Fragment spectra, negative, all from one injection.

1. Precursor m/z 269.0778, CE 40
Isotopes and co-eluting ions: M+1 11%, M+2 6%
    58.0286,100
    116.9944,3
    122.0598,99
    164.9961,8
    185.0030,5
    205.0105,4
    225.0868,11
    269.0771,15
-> Assigned ions: 122.0598 C7H8NO-, 58.0286 C2H4NO-. Tentative composition C11H13N2O6-. Estimated probability 0.69. tR 309 s.

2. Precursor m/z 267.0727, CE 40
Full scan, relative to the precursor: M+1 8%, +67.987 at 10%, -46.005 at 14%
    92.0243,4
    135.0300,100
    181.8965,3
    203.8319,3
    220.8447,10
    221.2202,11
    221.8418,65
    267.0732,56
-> Ion formula C10H11N4O5-; adduct and structure open. Likely class: Purine nucleosides. Estimated probability 0.98. tR 203 s.

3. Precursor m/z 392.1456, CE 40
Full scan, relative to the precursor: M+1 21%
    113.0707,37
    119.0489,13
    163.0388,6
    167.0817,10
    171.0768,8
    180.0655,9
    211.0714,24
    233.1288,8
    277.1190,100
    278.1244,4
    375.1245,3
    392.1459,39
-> Peaks explained: 277.1190 C14H17N2O4-, 211.0714 C9H11N2O4-, 119.0489 C8H7O-, 113.0707 C5H9N2O-. Ion C18H22N3O7-, likely [M-H]- of C18H23N3O7; structure open. Estimated probability 0.99. tR 305 s.
Candidates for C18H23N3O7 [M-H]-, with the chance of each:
- Asp-Pro-Tyr, NC(CC(=O)O)C(=O)N1CCCC1C(=O)NC(Cc1ccc(O)cc1)C(=O)O (44%)
- none of these (56%)

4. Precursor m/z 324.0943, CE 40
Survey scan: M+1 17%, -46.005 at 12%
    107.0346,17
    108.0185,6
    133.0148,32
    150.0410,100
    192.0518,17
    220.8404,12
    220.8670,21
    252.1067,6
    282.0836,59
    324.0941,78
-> Fragment formulas: 282.0836 C10H12N5O5-, 150.0410 C5H4N5O-. Ion formula C12H14N5O6-; adduct and structure open. Likely class: Purine nucleosides. Estimated probability 1.00. tR 308 s.

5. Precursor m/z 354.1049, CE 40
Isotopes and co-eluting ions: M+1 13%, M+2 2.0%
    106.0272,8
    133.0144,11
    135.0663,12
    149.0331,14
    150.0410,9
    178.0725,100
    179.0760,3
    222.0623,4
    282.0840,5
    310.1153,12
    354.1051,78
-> Fragment formulas: 310.1153 C12H16N5O5-, 178.0725 C7H8N5O-, 150.0410 C5H4N5O-. Ion C13H16N5O7-, likely [M-H]- of C13H17N5O7; structure open. Likely class: Purine nucleosides. Estimated probability 1.00. tR 305 s.
Candidates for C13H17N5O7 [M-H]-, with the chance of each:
- CC(Nc1nc(O)c2ncn(C3OC(CO)C(O)C3O)c2n1)C(=O)O (17%)
- CC(C(=O)O)C12N=CN(C3OC(CO)C(O)C3O)C1=NC(=N)NC2=O (3%)
- none of these (80%)

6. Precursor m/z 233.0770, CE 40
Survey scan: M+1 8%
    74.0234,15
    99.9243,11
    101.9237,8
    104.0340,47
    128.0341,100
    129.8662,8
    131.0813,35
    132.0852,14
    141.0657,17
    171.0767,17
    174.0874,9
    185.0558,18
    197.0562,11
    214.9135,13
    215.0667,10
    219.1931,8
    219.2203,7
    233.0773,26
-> Fragments: 128.0341 C5H6NO3-, 104.0340 C3H6NO3-. Tentative composition C8H13N2O6-. Likely class: Carboxylic acids and derivatives. Estimated probability 0.88. tR 82 s.

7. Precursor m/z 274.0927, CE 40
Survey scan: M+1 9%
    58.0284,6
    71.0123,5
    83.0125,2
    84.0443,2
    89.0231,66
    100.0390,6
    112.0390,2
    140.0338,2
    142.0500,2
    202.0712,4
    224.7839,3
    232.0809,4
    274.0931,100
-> Peaks explained: 232.0809 C9H14NO6-, 202.0712 C8H12NO5-, 100.0390 C4H6NO2-, 89.0231 C3H5O3-. Ion formula C11H16NO7-; adduct and structure open. Estimated probability 1.00. tR 295 s.

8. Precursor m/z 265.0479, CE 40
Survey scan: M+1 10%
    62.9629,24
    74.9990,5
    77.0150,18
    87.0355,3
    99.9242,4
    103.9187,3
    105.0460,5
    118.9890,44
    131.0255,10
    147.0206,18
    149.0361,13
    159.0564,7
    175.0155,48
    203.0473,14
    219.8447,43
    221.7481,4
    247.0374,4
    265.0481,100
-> Fragments: 247.0374 C9H12O6P-, 203.0473 C8H12O4P-, 175.0155 C6H8O4P-, 149.0361 C5H10O3P-, 147.0206 C5H8O3P-, 118.9890 C3H4O3P-. Ion C9H14O7P-, likely [M-H]- of C9H15O7P; structure open. Likely class: Carboxylic acids and derivatives. Estimated probability 0.98. tR 130 s.
Candidates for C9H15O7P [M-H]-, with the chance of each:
- 3-[bis(2-carboxyethyl)phosphoryl]propanoic acid, O=C(O)CCP(=O)(CCC(=O)O)CCC(=O)O (43%)
- O=C(O)CCC(CP(O)CCC(=O)O)C(=O)O (6%)
- C=C(CP(=O)(CCC(=O)O)CCC(=O)O)OO (4%)
- none of these (47%)

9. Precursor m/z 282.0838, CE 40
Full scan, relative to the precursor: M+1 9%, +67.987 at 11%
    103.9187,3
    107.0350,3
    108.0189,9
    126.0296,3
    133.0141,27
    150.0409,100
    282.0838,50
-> The precursor loses C5H8O4 (an anhydropentose) to 150.0409. [M-H]-, C10H13N5O5, Nc1nc(=O)c2ncn(C3OC(CO)C(O)C3O)c2[nH]1, Guanosine [level 2]. Class: Nucleosides, nucleotides, and analogues / Purine nucleosides. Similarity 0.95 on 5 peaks. tR 211 s.

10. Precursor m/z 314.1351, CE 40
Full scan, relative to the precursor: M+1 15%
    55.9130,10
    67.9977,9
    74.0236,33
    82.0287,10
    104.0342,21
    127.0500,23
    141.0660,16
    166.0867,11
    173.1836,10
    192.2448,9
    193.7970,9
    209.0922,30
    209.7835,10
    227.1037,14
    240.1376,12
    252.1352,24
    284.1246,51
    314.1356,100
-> Assigned ions: 284.1246 C12H18N3O5-, 252.1352 C12H18N3O3-, 209.0922 C10H13N2O3-, 127.0500 C5H7N2O2-, 104.0342 C3H6NO3-, 74.0236 C2H4NO2-. Ion C13H20N3O6-, likely [M-H]- of C13H21N3O6; structure open. Likely class: Polypeptides. Estimated probability 0.96. tR 304 s.
Candidates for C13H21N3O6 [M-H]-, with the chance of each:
- CC(C)C(NC(=O)C1CCC(=O)N1)C(=O)NC(CO)C(=O)O (in silico) (17%)
- none of these (83%)

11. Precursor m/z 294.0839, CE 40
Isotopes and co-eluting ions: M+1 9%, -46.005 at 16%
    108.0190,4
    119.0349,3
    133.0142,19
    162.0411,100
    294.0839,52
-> Ion formula C11H12N5O5-; adduct and structure open. Likely class: Purine nucleosides. Estimated probability 1.00. tR 299 s.

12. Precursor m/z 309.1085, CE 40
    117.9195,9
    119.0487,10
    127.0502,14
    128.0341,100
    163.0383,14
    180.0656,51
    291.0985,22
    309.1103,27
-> Assigned ions: 291.0985 C14H15N2O5-, 180.0656 C9H10NO3-, 163.0383 C9H7O3-, 128.0341 C5H6NO3-. Neutral formula C14H18N2O6 ([M-H]-); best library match Glutamyltyrosine, SMILES c1(O)ccc(CC(N=C(O)CCC(N)C(=O)O)C(=O)O)cc1. Belongs to Organic acids and derivatives / Carboxylic acids and derivatives. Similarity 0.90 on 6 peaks. tR 303 s.

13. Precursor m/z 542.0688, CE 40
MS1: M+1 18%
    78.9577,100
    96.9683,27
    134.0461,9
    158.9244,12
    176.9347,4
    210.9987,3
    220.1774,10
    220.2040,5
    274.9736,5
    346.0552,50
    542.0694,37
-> Fragment formulas: 96.9683 H2O4P-, 78.9577 O3P-. Ion C15H22N5O13P2-, likely [M-H]- of C15H23N5O13P2; structure open. Likely class: Purine nucleotides. Estimated probability 0.98. tR 89 s.

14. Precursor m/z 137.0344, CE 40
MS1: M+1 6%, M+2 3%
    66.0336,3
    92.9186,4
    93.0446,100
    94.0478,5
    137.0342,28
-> Ion C6H5N2O2-, likely [M-H]- of C6H6N2O2; structure open. Estimated probability 0.98. tR 129 s.
Candidates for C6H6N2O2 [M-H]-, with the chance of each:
- Urocanic acid, O=C(O)C=Cc1cnc[nH]1 (24%)
- 2-aminonicotinic acid, Nc1ncccc1C(=O)O (6%)
- 2-(2H-pyrimidin-5-ylidene)acetic acid, O=C(O)C=C1C=NCN=C1 (5%)
- 1H-1,4-diazepine-2-carboxylic acid, O=C(O)C1=CN=CC=CN1 (4%)
- none of these (61%)

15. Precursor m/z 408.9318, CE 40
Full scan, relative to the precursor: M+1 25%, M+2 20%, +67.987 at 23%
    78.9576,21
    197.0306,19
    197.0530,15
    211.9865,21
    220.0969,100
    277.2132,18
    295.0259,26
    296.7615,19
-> No annotation. tR 135 s.

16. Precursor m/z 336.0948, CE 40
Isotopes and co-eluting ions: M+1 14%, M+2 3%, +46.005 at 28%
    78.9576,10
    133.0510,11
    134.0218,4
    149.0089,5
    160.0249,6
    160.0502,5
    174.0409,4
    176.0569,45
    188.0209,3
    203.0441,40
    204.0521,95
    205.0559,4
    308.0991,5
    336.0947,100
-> Peaks explained: 308.0991 C12H14N5O5-, 204.0521 C8H6N5O2-, 203.0441 C10H7N2O3-, 176.0569 C7H6N5O-, 160.0502 C8H6N3O-, 133.0510 C6H5N4-. Ion C13H14N5O6-, likely [M-H]- of C13H15N5O6; structure open. Likely class: Purine nucleosides. Estimated probability 0.97. tR 309 s.

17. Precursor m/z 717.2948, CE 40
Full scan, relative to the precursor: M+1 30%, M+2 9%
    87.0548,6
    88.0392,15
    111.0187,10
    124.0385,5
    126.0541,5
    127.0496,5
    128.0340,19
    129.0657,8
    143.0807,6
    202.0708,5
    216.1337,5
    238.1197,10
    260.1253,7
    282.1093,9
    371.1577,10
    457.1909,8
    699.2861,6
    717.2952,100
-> Fragment formulas: 128.0340 C5H6NO3-, 88.0392 C3H6NO2-. Ion C29H45N6O15-, likely [M-H]- of C29H46N6O15; structure open. Likely class: Carboxylic acids and derivatives. Estimated probability 0.92. tR 305 s.

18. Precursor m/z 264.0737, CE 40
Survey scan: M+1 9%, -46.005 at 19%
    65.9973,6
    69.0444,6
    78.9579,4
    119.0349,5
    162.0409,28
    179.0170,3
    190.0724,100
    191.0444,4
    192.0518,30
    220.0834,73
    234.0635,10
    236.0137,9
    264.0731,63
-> Assigned ions: 220.0834 C9H10N5O2-, 192.0518 C7H6N5O2-, 190.0724 C8H8N5O-. Ion formula C10H10N5O4-; adduct and structure open. Likely class: Pteridines and derivatives. Estimated probability 0.94. tR 309 s.

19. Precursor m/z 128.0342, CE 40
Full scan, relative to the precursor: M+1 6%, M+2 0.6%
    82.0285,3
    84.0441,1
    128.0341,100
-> Fragment formulas: 84.0441 C4H6NO-, 82.0285 C4H4NO-. Ion formula C5H6NO3-; adduct and structure open. Likely class: Carboxylic acids and derivatives. Estimated probability 1.00. tR 138 s.

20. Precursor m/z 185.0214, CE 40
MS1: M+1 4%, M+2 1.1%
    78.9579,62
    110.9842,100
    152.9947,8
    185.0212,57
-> Assigned ions: 152.9947 C3H6O5P-, 110.9842 CH4O4P-, 78.9579 O3P-. Ion formula C4H10O6P-; adduct and structure open. Likely class: Organic phosphoric acids and derivatives. Estimated probability 1.00. tR 83 s.

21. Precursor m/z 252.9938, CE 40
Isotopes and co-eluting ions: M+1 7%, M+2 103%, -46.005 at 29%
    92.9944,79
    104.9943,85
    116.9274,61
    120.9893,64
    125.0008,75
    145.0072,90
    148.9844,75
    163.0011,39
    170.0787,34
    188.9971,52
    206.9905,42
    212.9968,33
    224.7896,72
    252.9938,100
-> Main product ions: 148.9844 C5F3O2-, 145.0072 C4H2F5-, 104.9943 C4F3-, 92.9944 C3F3-. Ion formula C6H3F6O4-; adduct and structure open. Estimated probability 0.99. tR 309 s.

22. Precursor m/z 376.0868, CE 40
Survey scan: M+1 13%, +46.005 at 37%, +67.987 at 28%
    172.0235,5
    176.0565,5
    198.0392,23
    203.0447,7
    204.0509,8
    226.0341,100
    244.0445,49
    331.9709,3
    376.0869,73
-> Ion C13H15N5NaO7-, likely [M+Na-2H]- of C13H17N5O7; structure open. Likely class: Purine nucleosides. This ion alone may not settle the call. Estimated probability 0.93. tR 306 s.

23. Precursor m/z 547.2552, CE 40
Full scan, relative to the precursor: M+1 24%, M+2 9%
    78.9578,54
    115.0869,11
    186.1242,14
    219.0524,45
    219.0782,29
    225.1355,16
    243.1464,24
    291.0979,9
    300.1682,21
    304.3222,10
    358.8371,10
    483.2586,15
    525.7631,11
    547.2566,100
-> No confident match or formula. tR 310 s.

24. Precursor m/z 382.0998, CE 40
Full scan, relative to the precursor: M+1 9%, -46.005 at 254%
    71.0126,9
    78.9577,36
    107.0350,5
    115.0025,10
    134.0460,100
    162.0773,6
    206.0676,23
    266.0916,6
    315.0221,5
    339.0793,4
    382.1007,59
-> Neutral formula C14H17N5O8 ([M-H]-); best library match S-N6-succinyladenosine, SMILES O=C(O)CC(Nc1ncnc2c1ncn2C1OC(CO)C(O)C1O)C(=O)O. Belongs to Purine nucleosides. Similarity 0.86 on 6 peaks. tR 306 s.

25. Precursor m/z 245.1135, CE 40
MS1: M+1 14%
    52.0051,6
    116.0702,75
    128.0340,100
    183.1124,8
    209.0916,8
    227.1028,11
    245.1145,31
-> Assigned ions: 227.1028 C10H15N2O4-, 183.1124 C9H15N2O2-, 128.0340 C5H6NO3-, 116.0702 C5H10NO2-. Ion formula C10H17N2O5-; adduct and structure open. Likely class: Carboxylic acids and derivatives. Estimated probability 1.00. tR 303 s.

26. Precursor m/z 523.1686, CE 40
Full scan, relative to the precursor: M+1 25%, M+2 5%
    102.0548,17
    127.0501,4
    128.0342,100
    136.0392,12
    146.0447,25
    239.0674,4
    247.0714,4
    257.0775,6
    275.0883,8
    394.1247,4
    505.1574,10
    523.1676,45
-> Main product ions: 505.1574 C22H25N4O10-, 275.0883 C10H15N2O7-, 146.0447 C5H8NO4-, 136.0392 C7H6NO2-, 128.0342 C5H6NO3-, 102.0548 C4H8NO2-. Ion C22H27N4O11-, likely [M-H]- of C22H28N4O11; structure open. Estimated probability 0.93. tR 296 s.
Candidates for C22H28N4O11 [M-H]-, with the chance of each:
- Nc1ccc(C(=O)NC(CCC(=O)NC(CCC(=O)NC(CCC(=O)O)C(=O)O)C(=O)O)C(=O)O)cc1 (49%)
- Nc1ccc(C(=O)NC(CCC(=O)O)C(=O)NC(CCC(=O)O)C(=O)NC(CCC(=O)O)C(=O)O)cc1 (3%)
- none of these (48%)

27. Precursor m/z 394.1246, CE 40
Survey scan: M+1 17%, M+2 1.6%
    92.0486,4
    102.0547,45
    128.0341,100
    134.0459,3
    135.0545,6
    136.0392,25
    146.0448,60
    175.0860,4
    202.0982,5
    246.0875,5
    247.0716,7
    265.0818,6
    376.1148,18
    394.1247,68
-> Ion C17H20N3O8-, likely [M-H]- of C17H21N3O8; structure open. Likely class: Carboxylic acids and derivatives. Estimated probability 0.99. tR 295 s.
Candidates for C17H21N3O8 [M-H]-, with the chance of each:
- Nc1ccc(C(=O)NC(CCC(=O)O)C(=O)NC(CCC(=O)O)C(=O)O)cc1 (8%)
- Nc1ccc(C(=O)NC(CCC(=O)NC(CCC(=O)O)C(=O)O)C(=O)O)cc1 (in silico) (7%)
- none of these (85%)

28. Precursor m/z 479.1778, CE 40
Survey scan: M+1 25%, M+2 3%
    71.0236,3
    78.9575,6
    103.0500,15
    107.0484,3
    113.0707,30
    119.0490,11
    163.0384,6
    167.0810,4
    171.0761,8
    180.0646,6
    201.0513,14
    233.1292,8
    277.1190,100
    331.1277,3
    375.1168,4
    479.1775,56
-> Main product ions: 277.1190 C14H17N2O4-, 233.1292 C13H17N2O2-, 201.0513 C7H9N2O5-, 119.0490 C8H7O-, 113.0707 C5H9N2O-, 103.0500 C3H7N2O2-. Ion C21H27N4O9-, likely [M-H]- of C21H28N4O9; structure open. Estimated probability 0.99. tR 307 s.
Candidates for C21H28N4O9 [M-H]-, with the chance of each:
- NC(CO)C(=O)NC(CC(=O)O)C(=O)N1CCCC1C(=O)NC(Cc1ccc(O)cc1)C(=O)O (in silico) (17%)
- none of these (83%)

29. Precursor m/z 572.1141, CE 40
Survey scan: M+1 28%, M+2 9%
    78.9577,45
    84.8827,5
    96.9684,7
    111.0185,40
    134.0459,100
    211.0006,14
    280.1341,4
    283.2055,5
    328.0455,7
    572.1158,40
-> Assigned ions: 111.0185 C4H3N2O2-, 96.9684 H2O4P-, 78.9577 O3P-. Ion C19H23N7O12P-, likely [M-H]- of C19H24N7O12P; structure open. Estimated probability 0.97. tR 291 s.
Candidates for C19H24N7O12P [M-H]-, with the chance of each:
- Nc1ncnc2c1ncn2C1OC(CO)C(OP(=O)(O)OCC2OC(n3ccc(=O)[nH]c3=O)C(O)C2O)C1O (48%)
- Uridylyladenosine, Nc1ncnc2c1ncn2C1OC(COP(=O)(O)OC2C(CO)OC(n3ccc(=O)[nH]c3=O)C2O)C(O)C1O (15%)
- Nc1ncnc2c1ncn2C1OC(CO)C(O)C1OP(=O)(O)OCC1OC(n2ccc(=O)[nH]c2=O)C(O)C1O (7%)
- Nc1ncnc2c1ncn2C1OC(COP(=O)(O)OC2C(O)C(CO)OC2n2ccc(O)nc2=O)C(O)C1O (5%)
- none of these (25%)

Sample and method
Organism or sample type: Edwardsiella tarda
MS platform: Agilent 6470A
This injection: treatment: control (no arginine); material: Bacterial cells; strain: ATCC 15947; time: 5 h; medium: M9 minimal medium; chromatography: Normal phase; Agilent ZORBAX Eclipse Plus C18 (100 x 2.1 mm, 3.5 µm)
Study: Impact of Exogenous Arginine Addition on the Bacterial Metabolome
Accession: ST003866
